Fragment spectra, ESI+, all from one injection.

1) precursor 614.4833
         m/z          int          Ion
     85.1016           53     C6H13+
     89.0597          230    C4H9O2+
    101.0961           90    C6H13O+
    115.1118          717    C7H15O+
    117.0910          394   C6H13O2+
    133.0860          198   C6H13O3+
    173.1536          999  C10H21O2+
    175.1337           55   C9H19O3+
    231.1947           44  C13H27O3+
    306.2684           43
    447.3466           54
    494.3799           43
    524.7503           47
    584.0634           44
ID: Ion C31H68NO10+, likely [M+NH4]+ of C31H64O10; structure open. Confidence 0.95. Eluted at 325 s.
Possible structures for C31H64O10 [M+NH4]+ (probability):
- CCCCOCC(C)OCC(C)OCC(C)OCC(C)OCC(C)OCC(C)OCC(C)OCC(C)OCC(C)O: 43%
- CCCCOC(C)COC(C)COC(C)COC(C)COC(C)COC(C)COC(C)COC(C)COC(C)CO: 14%
- other: 43%

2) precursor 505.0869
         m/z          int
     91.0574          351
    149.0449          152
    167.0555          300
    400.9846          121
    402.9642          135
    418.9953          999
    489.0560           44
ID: No confident match or formula. Eluted at 319 s.

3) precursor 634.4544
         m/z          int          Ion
     81.0703           74
     85.1013           90     C6H13+
     87.0443           97    C4H7O2+
     89.0598          999    C4H9O2+
    121.0650          198     C8H9O+
    133.0859          638   C6H13O3+
    135.0806           84    C9H11O+
    147.0808           85   C10H11O+
    149.0959          174   C10H13O+
    163.1128           82   C11H15O+
    177.1123          111   C8H17O4+
    247.2051           93   C17H27O+
    291.2315          407  C19H31O2+
    617.4255           89 C33H61O10+ (loss of NH3)
ID: [M+NH4]+ of C33H60O10. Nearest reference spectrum Nonoxynol-9, CCCCCCCCCc1ccc(OCCOCCOCCOCCOCCOCCOCCOCCOCCO)cc1; the fit is partial, so an isomer is as likely. Eluted at 323 s.

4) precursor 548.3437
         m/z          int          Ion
     81.0701          280      C6H9+
     91.0542          492      C7H7+
     93.0701          228      C7H9+
     95.0855          221     C7H11+
    105.0699          314      C8H9+
    107.0858          259     C8H11+
    119.0856          863     C9H11+
    133.1012          555    C10H13+
    175.0751          313  C11H11O2+
    179.1067          238  C11H15O2+
    211.0961          376  C11H15O4+
    231.2109          999    C17H27+
    239.1279          436  C13H19O4+
    299.1488          471  C15H23O6+
ID: Ion C27H50NO10+, likely [M+NH4]+ of C27H46O10; structure open. Confidence 0.99. Eluted at 327 s.

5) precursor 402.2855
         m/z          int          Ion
     85.0285           23
    107.0855          171     C8H11+
    121.1012          121     C9H13+
    123.1166           22
    149.0962          260   C10H13O+
    167.1067          572  C10H15O2+
    177.0912           77  C11H13O2+
    195.1017          215  C11H15O3+
    213.1122          999  C11H17O4+
    223.0965           32
    241.1068           26
    283.2634           76  C18H35O2+
ID: Tentative composition C21H40NO6+. Confidence 0.66. Eluted at 324 s.

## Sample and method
Source: Cucumis melo
Mass spectrometer: Q Exactive
Treatment: uninoculated control
Material: leaf 1
Dataset: bacterized plants
Keywords: Bacterized plants
